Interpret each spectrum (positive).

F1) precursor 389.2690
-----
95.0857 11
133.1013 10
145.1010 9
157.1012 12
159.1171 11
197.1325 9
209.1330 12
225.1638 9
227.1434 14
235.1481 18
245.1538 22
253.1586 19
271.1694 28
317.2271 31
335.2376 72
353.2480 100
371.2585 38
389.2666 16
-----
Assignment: Ion formula C24H37O4+; adduct and structure open. Class: Steroids and steroid derivatives. (p = 1.00). tR 8.7 min.
Annotated peaks: m/z 95.0857 C7H11+ | m/z 133.1013 C10H13+ | m/z 145.1010 C11H13+ | m/z 157.1012 C12H13+ | m/z 159.1171 C12H15+ | m/z 197.1325 C15H17+ | m/z 209.1330 C16H17+ | m/z 225.1638 C17H21+ | m/z 227.1434 C16H19O+ | m/z 245.1538 C16H21O2+ | m/z 271.1694 C18H23O2+ | m/z 317.2271 C24H29+ | m/z 335.2376 C24H31O+ | m/z 353.2480 C24H33O2+ | m/z 371.2585 C24H35O3+ | m/z 389.2666 precursor

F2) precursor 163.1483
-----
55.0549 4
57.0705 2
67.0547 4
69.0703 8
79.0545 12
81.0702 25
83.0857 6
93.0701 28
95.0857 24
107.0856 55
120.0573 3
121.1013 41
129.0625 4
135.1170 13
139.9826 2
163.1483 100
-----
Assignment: Ion formula C12H19+; adduct and structure open. (p = 0.99). tR 9.3 min.
Annotated peaks: m/z 55.0549 C4H7+ | m/z 57.0705 C4H9+ | m/z 67.0547 C5H7+ | m/z 69.0703 C5H9+ | m/z 79.0545 C6H7+ | m/z 81.0702 C6H9+ | m/z 83.0857 C6H11+ | m/z 93.0701 C7H9+ | m/z 95.0857 C7H11+ | m/z 107.0856 C8H11+ | m/z 121.1013 C9H13+ | m/z 135.1170 C10H15+ | m/z 163.1483 precursor

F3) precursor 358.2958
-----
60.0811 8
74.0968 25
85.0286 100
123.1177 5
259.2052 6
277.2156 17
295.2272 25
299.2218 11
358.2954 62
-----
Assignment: Fragments are those of a acylcarnitine. Mass fits CAR 13:0, C20H39NO4, as [M+H]+. Branching and the place of the chain on the backbone are not determined. tR 9.1 min.
Annotated peaks: m/z 60.0811 C3H10N+ | m/z 74.0968 C4H12N+ | m/z 85.0286 C4H5O2+ | m/z 123.1177 C9H15+ | m/z 259.2052 C18H27O+ | m/z 277.2156 C18H29O2+ | m/z 295.2272 C18H31O3+ | m/z 299.2218 C17H31O4+ | m/z 358.2954 precursor

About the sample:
MS platform: Q Exactive
Study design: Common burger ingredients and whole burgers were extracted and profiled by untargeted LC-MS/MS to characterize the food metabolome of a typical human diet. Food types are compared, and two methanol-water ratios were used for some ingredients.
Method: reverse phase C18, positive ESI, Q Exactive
Extract: methanol-water 4:1
Material: Beef
Study: Burger ingredients common human diet
